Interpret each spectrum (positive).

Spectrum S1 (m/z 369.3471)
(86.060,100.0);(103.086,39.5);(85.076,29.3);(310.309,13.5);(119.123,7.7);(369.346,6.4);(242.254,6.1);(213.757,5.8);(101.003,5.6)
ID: Ion C22H45N2O2+, likely [M+H]+ of C22H44N2O2; structure open. Eluted at 173 s.
Assigned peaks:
  85.076 C4H9N2+
  86.060 C4H8NO+
  103.086 C4H11N2O+
  310.309 C20H40NO+ (C2H5NO lost)
  369.346 precursor
Chance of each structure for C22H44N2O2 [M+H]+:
  CCCCCCCCCCCCCCCCCC(=O)NCCNC(C)=O (in silico): 17%
  other: 83%

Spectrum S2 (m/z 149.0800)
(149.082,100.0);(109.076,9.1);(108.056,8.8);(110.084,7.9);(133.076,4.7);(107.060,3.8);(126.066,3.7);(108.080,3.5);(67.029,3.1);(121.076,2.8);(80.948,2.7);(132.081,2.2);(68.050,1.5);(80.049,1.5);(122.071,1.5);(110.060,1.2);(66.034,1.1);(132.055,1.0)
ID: Ion formula C7H9N4+; adduct and structure open. Eluted at 347 s.
Assigned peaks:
  66.034 C4H4N+ (C3H5N3 lost)
  67.029 C3H3N2+ (C4H6N2 lost)
  68.050 C4H6N+ (C3H3N3 lost)
  80.049 C5H6N+ (C2H3N3 lost)
  107.060 C6H7N2+ (CH2N2 lost)
  108.056 C5H6N3+ (C2H3N lost)
  109.076 C6H9N2+ (CN2 lost)
  122.071 C6H8N3+ (HCN lost)
  132.055 C7H6N3+ (NH3 lost)
  149.082 precursor

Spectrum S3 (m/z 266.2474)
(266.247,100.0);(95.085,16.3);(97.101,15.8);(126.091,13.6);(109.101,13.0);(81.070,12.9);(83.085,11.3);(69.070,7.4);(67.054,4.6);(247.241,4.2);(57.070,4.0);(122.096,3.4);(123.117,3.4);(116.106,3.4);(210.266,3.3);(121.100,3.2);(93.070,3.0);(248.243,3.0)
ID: Ion formula C17H32NO+; adduct and structure open. Eluted at 637 s.
Assigned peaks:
  57.070 C4H9+
  67.054 C5H7+
  69.070 C5H9+
  81.070 C6H9+
  83.085 C6H11+
  93.070 C7H9+
  95.085 C7H11+
  97.101 C7H13+
  109.101 C8H13+
  116.106 C6H14NO+
  121.100 C9H13+
  122.096 C8H12N+
  123.117 C9H15+
  126.091 C7H12NO+
  266.247 precursor

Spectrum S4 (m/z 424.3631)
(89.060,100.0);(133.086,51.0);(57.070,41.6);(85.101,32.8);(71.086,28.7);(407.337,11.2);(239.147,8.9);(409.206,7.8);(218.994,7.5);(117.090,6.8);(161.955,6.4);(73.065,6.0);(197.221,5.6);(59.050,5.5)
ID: Laureth-5, CCCCCCCCCCCCOCCOCCOCCOCCOCCO or a close isomer (C22H46O6, [M+NH4]+). Likely class: Organooxygen compounds. Eluted at 641 s.
Assigned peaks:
  57.070 C4H9+
  59.050 C3H7O+
  71.086 C5H11+
  73.065 C4H9O+
  85.101 C6H13+
  117.090 C6H13O2+
  407.337 C22H47O6+ (NH3 lost)
Chance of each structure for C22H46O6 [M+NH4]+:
  Laureth-5, CCCCCCCCCCCCOCCOCCOCCOCCOCCO: 34%
  CCCCCC(C)CCCCCOCCOCCOCCOCCOCCO: 7%
  CCCCCCCCC(C)CCOCCOCCOCCOCCOCCO: 6%
  CCCCCCC(C)CCCCOCCOCCOCCOCCOCCO: 3%
  other: 50%

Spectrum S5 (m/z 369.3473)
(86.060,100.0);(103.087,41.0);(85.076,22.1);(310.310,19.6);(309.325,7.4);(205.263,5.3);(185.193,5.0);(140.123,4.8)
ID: Ion C22H45N2O2+, likely [M+H]+ of C22H44N2O2; structure open. Eluted at 653 s.
Assigned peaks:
  85.076 C4H9N2+
  86.060 C4H8NO+
  103.087 C4H11N2O+
  309.325 C20H41N2+ (C2H4O2 lost)
  310.310 C20H40NO+ (C2H5NO lost)
Chance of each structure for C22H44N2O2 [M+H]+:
  CCCCCCCCCCCCCCCCCC(=O)NCCNC(C)=O (in silico): 17%
  other: 83%

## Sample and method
Instrument: Q Exactive
Study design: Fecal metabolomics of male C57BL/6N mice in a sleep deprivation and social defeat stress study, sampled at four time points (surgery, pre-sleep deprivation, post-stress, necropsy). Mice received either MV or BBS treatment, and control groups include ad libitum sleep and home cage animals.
Run type: blank
Method: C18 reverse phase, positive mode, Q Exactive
Project: ONR Primary - Stool
